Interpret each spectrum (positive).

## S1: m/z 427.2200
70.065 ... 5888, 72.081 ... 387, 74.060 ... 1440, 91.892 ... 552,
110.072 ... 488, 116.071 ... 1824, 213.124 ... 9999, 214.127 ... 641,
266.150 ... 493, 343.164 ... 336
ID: C19H31N4O7+; most likely C19H30N4O7 as [M+H]+. No structure assigned. Class: Polypeptides. RT 102 s.
Structure candidates for C19H30N4O7 [M+H]+, most likely first: CC(=O)NC(C)C(=O)NC(C(=O)N1CCCC1C(=O)N1CCCC1C(=O)O)C(C)O (in silico), p=20%; something else, p=80%

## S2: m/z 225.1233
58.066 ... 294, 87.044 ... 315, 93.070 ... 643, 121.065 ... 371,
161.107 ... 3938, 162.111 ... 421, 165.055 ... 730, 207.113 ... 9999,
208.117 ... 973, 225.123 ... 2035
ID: C11H17N2O3+; most likely C11H16N2O3 as [M+H]+. No structure assigned. RT 58 s.

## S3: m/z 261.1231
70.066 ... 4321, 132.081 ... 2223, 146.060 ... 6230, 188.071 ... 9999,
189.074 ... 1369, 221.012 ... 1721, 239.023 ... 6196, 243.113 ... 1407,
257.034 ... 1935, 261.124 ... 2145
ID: C14H17N2O3+; most likely C14H16N2O3 as [M+H]+. No structure assigned. RT 85 s.
Structure candidates for C14H16N2O3 [M+H]+, most likely first: 3-(1H-indol-3-yl)-2-(2-oxopropylamino)propanoic acid, CC(=O)CNC(Cc1c[nH]c2ccccc12)C(=O)O, p=23%; 3-(1H-indol-3-yl)-2-(propanoylamino)propanoic acid, CCC(=O)NC(Cc1c[nH]c2ccccc12)C(=O)O (in silico), p=3%; something else, p=74%

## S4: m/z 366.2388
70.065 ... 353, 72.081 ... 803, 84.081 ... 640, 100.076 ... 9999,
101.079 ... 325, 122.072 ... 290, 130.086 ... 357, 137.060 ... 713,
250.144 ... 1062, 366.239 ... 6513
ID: C19H32N3O4+; most likely C19H31N3O4 as [M+H]+. No structure assigned. Class: Phenols. RT 105 s.
Structure candidates for C19H31N3O4 [M+H]+, most likely first: COc1cc(CCC(=O)NCCCCNCCCNC(C)=O)ccc1O (in silico), p=19%; something else, p=81%

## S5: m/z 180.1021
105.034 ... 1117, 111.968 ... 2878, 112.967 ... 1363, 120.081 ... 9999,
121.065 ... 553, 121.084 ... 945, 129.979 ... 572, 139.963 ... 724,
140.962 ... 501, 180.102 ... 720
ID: Methyl l-phenylalaninate, COC(=O)C(N)Cc1ccccc1; C10H13NO2, [M+H]+. No standard was run. Class: Carboxylic acids and derivatives. RT 81 s.
Structure candidates for C10H13NO2 [M+H]+, most likely first: Methyl l-phenylalaninate, COC(=O)C(N)Cc1ccccc1, p=98%; something else, p=2%

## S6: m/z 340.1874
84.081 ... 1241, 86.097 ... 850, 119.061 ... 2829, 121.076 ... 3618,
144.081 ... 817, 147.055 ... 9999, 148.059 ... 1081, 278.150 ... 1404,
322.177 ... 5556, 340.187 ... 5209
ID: C16H26N3O5+; most likely C16H25N3O5 as [M+H]+. No structure assigned. Class: Carboxylic acids and derivatives. RT 104 s.

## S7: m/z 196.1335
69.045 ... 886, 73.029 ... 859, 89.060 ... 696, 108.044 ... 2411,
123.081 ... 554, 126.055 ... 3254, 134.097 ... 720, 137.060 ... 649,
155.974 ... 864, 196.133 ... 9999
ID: Composition C11H18NO2+; not identified further. RT 98 s.

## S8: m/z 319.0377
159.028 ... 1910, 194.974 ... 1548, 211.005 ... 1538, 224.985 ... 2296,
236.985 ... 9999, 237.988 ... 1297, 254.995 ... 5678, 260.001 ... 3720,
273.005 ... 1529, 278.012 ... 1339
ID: Unknown. RT 87 s.

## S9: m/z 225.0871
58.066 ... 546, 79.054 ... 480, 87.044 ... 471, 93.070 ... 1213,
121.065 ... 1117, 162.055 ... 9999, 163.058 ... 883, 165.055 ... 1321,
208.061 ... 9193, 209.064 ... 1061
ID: C10H13N2O4+; most likely C10H9NO4 as [M+NH4]+. No structure assigned. RT 110 s.

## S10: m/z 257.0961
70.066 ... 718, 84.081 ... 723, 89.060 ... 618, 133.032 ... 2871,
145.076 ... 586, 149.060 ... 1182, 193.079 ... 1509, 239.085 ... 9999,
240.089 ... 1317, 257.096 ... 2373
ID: Composition C11H17N2O3S+; not identified further. RT 59 s.

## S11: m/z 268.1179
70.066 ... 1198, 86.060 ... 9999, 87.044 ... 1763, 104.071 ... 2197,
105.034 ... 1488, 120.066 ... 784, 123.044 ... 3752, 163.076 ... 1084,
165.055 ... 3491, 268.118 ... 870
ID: C13H18NO5+; most likely C13H17NO5 as [M+H]+. No structure assigned. Class: Carboxylic acids and derivatives. RT 90 s.
Structure candidates for C13H17NO5 [M+H]+, most likely first: O=C(O)CCCNC(=O)CCc1ccc(O)c(O)c1 (in silico), p=22%; something else, p=78%

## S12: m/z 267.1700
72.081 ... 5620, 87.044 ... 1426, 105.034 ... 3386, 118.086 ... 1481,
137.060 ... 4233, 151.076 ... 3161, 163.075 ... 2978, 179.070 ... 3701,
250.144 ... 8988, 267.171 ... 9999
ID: Composition C14H23N2O3+; not identified further. Class: Phenols. RT 75 s.

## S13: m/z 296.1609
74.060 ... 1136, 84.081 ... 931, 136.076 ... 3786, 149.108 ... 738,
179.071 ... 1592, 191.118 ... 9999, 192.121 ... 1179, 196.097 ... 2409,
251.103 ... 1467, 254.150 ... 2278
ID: Best formula C14H21N3O4 as [M+H]+; not identified further. RT 92 s.

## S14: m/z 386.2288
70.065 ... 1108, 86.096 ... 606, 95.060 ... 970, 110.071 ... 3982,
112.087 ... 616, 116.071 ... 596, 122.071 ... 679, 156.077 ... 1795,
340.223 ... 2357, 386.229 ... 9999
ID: Tentative composition C18H32N3O6+. Class: Carboxylic acids and derivatives. RT 107 s.

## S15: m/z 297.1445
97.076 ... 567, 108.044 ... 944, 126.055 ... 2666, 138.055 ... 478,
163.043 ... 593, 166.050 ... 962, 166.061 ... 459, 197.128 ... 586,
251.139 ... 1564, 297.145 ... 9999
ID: Tentative composition C14H21N2O5+. RT 87 s.

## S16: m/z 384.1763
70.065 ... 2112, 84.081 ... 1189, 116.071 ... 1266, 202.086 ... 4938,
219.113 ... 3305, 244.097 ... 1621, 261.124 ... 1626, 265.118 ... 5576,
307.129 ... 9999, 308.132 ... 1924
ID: Composition C17H26N3O7+; not identified further. Class: Carboxylic acids and derivatives. RT 95 s.

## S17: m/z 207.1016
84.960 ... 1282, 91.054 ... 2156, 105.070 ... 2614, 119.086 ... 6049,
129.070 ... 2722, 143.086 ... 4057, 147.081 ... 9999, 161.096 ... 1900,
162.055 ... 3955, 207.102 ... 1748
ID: Composition C12H15O3+; not identified further. RT 88 s.

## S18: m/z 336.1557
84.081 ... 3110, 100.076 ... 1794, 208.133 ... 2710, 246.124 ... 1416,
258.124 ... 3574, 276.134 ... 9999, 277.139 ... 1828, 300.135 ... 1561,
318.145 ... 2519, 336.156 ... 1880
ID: Composition C16H22N3O5+; not identified further. RT 77 s.

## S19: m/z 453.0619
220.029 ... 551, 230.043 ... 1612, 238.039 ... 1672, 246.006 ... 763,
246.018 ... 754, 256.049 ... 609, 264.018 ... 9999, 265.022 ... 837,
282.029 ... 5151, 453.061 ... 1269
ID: Unknown. RT 112 s.

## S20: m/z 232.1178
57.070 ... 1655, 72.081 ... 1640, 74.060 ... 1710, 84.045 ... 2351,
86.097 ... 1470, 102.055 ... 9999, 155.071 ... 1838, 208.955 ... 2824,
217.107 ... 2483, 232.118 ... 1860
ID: Composition C10H18NO5+; not identified further. Class: Carboxylic acids and derivatives. RT 97 s.

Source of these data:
Sample origin: Mus musculus
Acquired on: Q Exactive
Material: feces
Method: C18 positive mode DDA Q Exactive
Project: Maternal Infant Mouse Antibiotics
Keywords: antibiotics, milk
Accession: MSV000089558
